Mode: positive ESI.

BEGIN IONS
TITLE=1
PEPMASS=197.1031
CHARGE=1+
55.0551 13 C4H7+
59.0611 7 C2H7N2+
60.0448 27 C2H6NO+
69.0701 22 C5H9+
70.0657 11 C4H8N+
74.0966 30
83.0856 54 C6H11+
85.0761 24 C4H9N2+
91.0549 13
97.0768 12 C5H9N2+
97.1020 13
100.0763 14 C5H10NO+
110.0713 58 C5H8N3+
111.0929 16 C6H11N2+
112.0877 11 C5H10N3+
113.0822 51 C4H9N4+
137.0824 79 C6H9N4+
139.1497 14
151.0977 57 C7H11N4+
153.1154 21
155.0928 84 C6H11N4O+
156.1747 56
158.0600 10
159.0684 16
174.9943 8
179.0928 100 C8H11N4O+
180.0979 8
197.1063 29
END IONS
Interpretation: C8H13N4O2+; most likely C8H12N4O2 as [M+H]+. No structure assigned. Confidence 0.91. Retention 439 s.

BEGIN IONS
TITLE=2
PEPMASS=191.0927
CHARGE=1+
59.0611 4 C2H7N2+
60.0564 5
67.0293 11 C3H3N2+
68.0503 4
80.0495 9 C5H6N+
81.0455 4 C4H5N2+
83.0611 4 C4H7N2+
108.0556 10 C5H6N3+
108.9043 8
109.0759 10 C6H9N2+
110.0714 21 C5H8N3+
111.0794 6
112.0869 5
122.0727 7
123.0803 4
124.0871 12 C6H10N3+
132.0574 4
134.0713 5 C7H8N3+
148.0868 5 C8H10N3+
149.0822 100 C7H9N4+
150.0891 10
150.1044 10
151.0980 14
152.1073 4
163.1001 4
173.0844 4
175.0979 9
191.0929 17 C9H11N4O+ (precursor)
END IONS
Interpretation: C9H11N4O+; most likely C9H10N4O as [M+H]+. No structure assigned. Confidence 0.89. Retention 372 s.

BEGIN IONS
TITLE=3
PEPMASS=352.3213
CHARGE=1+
55.0547 5 C4H7+
57.0703 7 C4H9+
67.0545 16 C5H7+
69.0702 12 C5H9+
71.0858 6 C5H11+
81.0700 29 C6H9+
83.0857 13 C6H11+
90.0549 100 C3H8NO2+
93.0699 5 C7H9+
95.0855 31 C7H11+
97.1011 9 C7H13+
107.0855 5 C8H11+
109.1012 19 C8H13+
121.1012 11 C9H13+
123.1183 10
135.1168 7 C10H15+
137.1326 4 C10H17+
149.1328 4 C11H17+
174.9923 4
185.0107 5
189.0058 12
191.0008 5
203.0217 6
311.1529 5
317.2828 5 C22H37O+
335.2940 25 C22H39O2+
336.2961 7
352.3215 6 C22H42NO2+ (precursor)
END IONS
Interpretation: The ion is C22H42NO2+. Confidence 0.92. Retention 340 s.

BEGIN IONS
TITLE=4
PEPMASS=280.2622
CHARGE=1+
55.0547 23 C4H7+
57.0704 29 C4H9+
67.0546 54 C5H7+
69.0701 54 C5H9+
71.0858 15 C5H11+
81.0700 87 C6H9+
83.0856 64 C6H11+
93.0699 15 C7H9+
95.0855 100 C7H11+
96.0889 12
97.1012 38 C7H13+
107.0856 13 C8H11+
109.1012 69 C8H13+
111.0818 12
111.1169 17 C8H15+
119.0870 13
121.1012 30 C9H13+
123.1170 36 C9H15+
133.1030 23
135.1170 21 C10H15+
137.1327 16 C10H17+
147.1189 20
149.1345 15
151.1484 12 C11H19+
161.1323 17
175.1482 13
245.2263 32 C18H29+
263.2368 42 C18H31O+
END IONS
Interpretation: The ion is C18H34NO+. Class: Fatty Acyls. Confidence 1.00. Retention 336 s.

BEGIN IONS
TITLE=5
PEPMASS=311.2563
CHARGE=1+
55.0548 4 C4H7+
57.0339 3 C3H5O+
57.0703 14 C4H9+
67.0546 5 C5H7+
69.0702 11 C5H9+
71.0858 13 C5H11+
81.0700 13 C6H9+
83.0856 11 C6H11+
85.1012 7 C6H13+
91.0549 2
93.0700 3 C7H9+
95.0855 12 C7H11+
97.0658 2 C6H9O+
97.1011 9 C7H13+
107.0858 4 C8H11+
109.1013 8 C8H13+
111.1170 4 C8H15+
121.1013 4 C9H13+
123.1170 6 C9H15+
133.1029 2
135.1172 4 C10H15+
137.1342 2
139.1136 2
149.1342 2
153.1293 2
163.1502 2
257.0876 2
311.2555 100 C19H35O3+ (precursor)
END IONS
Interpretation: [M+H-H2O]+ of MG 16:1, C19H36O4; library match, given at the level the spectrum supports. The chain is known only by its carbons and double bonds. Belongs to monoacylglycerol. Retention 334 s.

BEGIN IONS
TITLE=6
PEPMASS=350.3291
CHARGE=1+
57.0703 61 C4H9+
58.0741 4
62.0604 34
67.0545 5 C5H7+
69.0702 5 C5H9+
71.0858 65 C5H11+
72.0890 5
81.0700 8 C6H9+
83.0863 5 C6H11+
85.1012 45 C6H13+
87.0448 4 C4H7O2+
89.0597 81
90.0549 9
90.0640 4
93.0708 4
95.0865 6 C7H11+
97.1021 4 C7H13+
103.0764 3
107.0704 8 C4H11O3+
109.1012 5 C8H13+
113.1338 3
121.1028 3
133.0861 19
135.1184 4
151.0965 100 C6H15O4+
152.1002 7
184.0733 4
333.3009 16 C19H41O4+
END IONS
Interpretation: The ion is C19H44NO4+. Class: Organooxygen compounds. Confidence 1.00. Retention 333 s.

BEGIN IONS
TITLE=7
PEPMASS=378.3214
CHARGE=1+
57.0702 27 C4H9+
64.0530 2
71.0858 33 C5H11+
73.0286 100 C3H5O2+
74.0324 3
81.0705 2
83.0859 2
85.0768 11
85.1014 18 C6H13+
89.0597 36
97.0766 3
107.0711 3
109.1020 4 C8H13+
110.0716 3
123.1184 3
131.0875 3
133.0873 4
151.0859 5
151.0986 37 C9H13NO+•
161.0831 4
165.1110 2
179.0916 18 C7H15O5+
184.0756 5
262.2561 3
290.8113 3
END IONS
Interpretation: The ion is C20H44NO5+. Confidence 0.99. Retention 348 s.

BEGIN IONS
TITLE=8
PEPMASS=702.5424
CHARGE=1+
55.0547 8 C4H7+
57.0343 6 C3H5O+
57.0704 13 C4H9+
67.0546 17 C5H7+
69.0702 21 C5H9+
71.0864 8 C5H11+
79.0551 5 C6H7+
81.0700 18 C6H9+
83.0857 19 C6H11+
85.1019 5 C6H13+
86.0965 12 C5H12N+
93.0698 8 C7H9+
95.0856 22 C7H11+
97.0657 7 C6H9O+
97.1013 14 C7H13+
107.0867 7 C8H11+
109.1012 12 C8H13+
121.1016 14 C9H13+
125.0014 7
135.1170 12 C10H15+
149.1343 6
184.0735 100 C5H15NO4P+
266.2834 14 C18H36N+
313.2725 9 C19H37O3+
339.2891 79 C21H39O3+
340.2924 18
364.2606 21 C18H39NO4P+
365.2695 5 C22H37O4+
END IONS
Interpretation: The ion is C39H77NO7P+. Class: Glycerophospholipids. Confidence 1.00. Retention 344 s.

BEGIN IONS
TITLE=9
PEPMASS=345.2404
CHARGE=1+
57.0340 26 C3H5O+
67.0545 67 C5H7+
69.0702 43 C5H9+
71.0858 29 C5H11+
79.0544 67 C6H7+
81.0700 100 C6H9+
91.0542 82 C7H7+
93.0699 78 C7H9+
95.0855 64 C7H11+
97.0647 28 C6H9O+
105.0699 54 C8H9+
107.0492 26 C7H7O+
107.0855 59 C8H11+
109.0649 66 C7H9O+
109.1013 29 C8H13+
117.0699 56 C9H9+
119.0857 66 C9H11+
121.1014 36 C9H13+
129.0549 39 C6H9O3+
129.0699 45 C10H9+
131.0858 79 C10H11+
133.1014 41 C10H13+
143.0856 38 C11H11+
145.1013 36 C11H13+
147.0654 36
149.0961 39 C10H13O+
157.1011 29 C12H13+
171.1168 36 C13H15+
END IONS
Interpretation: The ion is C22H33O3+. Confidence 0.99. Retention 324 s.

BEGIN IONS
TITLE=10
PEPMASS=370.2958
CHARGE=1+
57.0704 29 C4H9+
62.0604 7
67.0546 8 C5H7+
71.0858 54 C5H11+
81.0700 11 C6H9+
85.0285 24 C4H5O2+
85.1012 35 C6H13+
86.0965 9
89.0597 38
93.0699 14 C7H9+
95.0856 11 C7H11+
103.0401 5 C4H7O3+
107.0865 5 C8H11+
109.1023 6 C8H13+
119.0856 21 C9H11+
121.0649 72 C8H9O+
121.1026 5
122.0695 6
133.0861 21
139.0755 8 C8H11O2+
147.0824 5
165.0909 60 C10H13O2+
166.0966 6
184.0735 53 C9H12O4+•
227.1277 100 C12H19O4+
228.1307 17
264.2681 19 C18H34N+
311.2938 8 C20H39O2+
END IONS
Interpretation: Precursor ion composition C21H40NO4+; no structure assigned. Retention 329 s.

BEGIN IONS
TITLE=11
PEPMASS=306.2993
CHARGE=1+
57.0704 94 C4H9+
58.0738 5
69.0708 4 C5H9+
71.0501 4
71.0858 100 C5H11+
72.0898 5
81.0699 7 C6H9+
83.0864 3
85.1012 64 C6H13+
86.1054 5
89.0597 37
93.0710 3
95.0865 6 C7H11+
99.1179 7 C7H15+
107.0703 68 C4H11O3+
108.0737 5
109.1012 6 C8H13+
113.1339 5
121.1025 3
123.1185 6
127.1496 3
133.1031 4
135.1188 3
149.0255 5
271.2454 3
288.2438 4
289.2765 9
290.2806 3
END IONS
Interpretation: C17H40NO3+; most likely C17H36O3 as [M+NH4]+. No structure assigned. Class: Organooxygen compounds. Confidence 0.97. Retention 334 s.
Possible structures for C17H36O3 [M+NH4]+ (probability): 2-(2-tridecoxyethoxy)ethanol, CCCCCCCCCCCCCOCCOCCO (0.16) | something else (0.84)

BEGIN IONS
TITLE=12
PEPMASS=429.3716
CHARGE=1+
57.0703 5 C4H9+
71.0857 4 C5H11+
85.1012 3
95.0855 2
136.0883 3
149.0960 3
163.1116 7 C11H15O+
164.0832 34 C10H12O2+•
165.0910 100 C10H13O2+
166.0943 8
175.1113 2
177.0910 4 C11H13O2+
191.1066 5 C12H15O2+
205.1224 12 C13H17O2+
219.1380 3
429.3727 7 C29H49O2+ (precursor)
END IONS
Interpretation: The ion is C29H49O2+. Class: Prenol lipids. Confidence 0.98. Retention 423 s.
Possible structures for C29H48O2 [M+H]+ (probability): Cc1c(C)c2c(c(C)c1O)CCC(C)(C=CCC(C)CCCC(C)CCCC(C)C)O2 (0.26) | something else (0.74)

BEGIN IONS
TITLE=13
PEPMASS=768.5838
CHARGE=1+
57.0704 2
60.0812 2
86.0965 16 C5H12N+
95.0855 2
124.9999 4 C2H6O4P+
146.9818 14
184.0735 100 C5H15NO4P+
185.0770 5
END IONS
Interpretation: The ion is C44H83NO7P+. Class: Glycerophospholipids. Confidence 0.96. Retention 342 s.

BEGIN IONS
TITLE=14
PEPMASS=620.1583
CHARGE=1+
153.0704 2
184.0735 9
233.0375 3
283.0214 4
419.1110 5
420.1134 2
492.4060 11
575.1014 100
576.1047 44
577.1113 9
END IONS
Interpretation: Not annotated. Retention 331 s.

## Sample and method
Species: Mus musculus
MS platform: Q-Exactive
Preparation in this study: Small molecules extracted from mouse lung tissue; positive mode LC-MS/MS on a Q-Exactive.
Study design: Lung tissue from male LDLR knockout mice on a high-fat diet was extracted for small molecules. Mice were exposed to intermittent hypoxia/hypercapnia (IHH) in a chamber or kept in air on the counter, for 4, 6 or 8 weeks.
Medium: high-fat diet
Latitude and longitude as deposited: 32.84 N, 117.26 W
Genotype: LDLR knockout
Method: positive mode LC-MS/MS, Q-Exactive
Time: 4 weeks
Setting: In chamber
Material: lung tissue
Treatment: intermittent hypoxia/hypercapnia (IHH)
Data set: Mouse Lung Tissue Extract
Keywords: Mouse, Lung
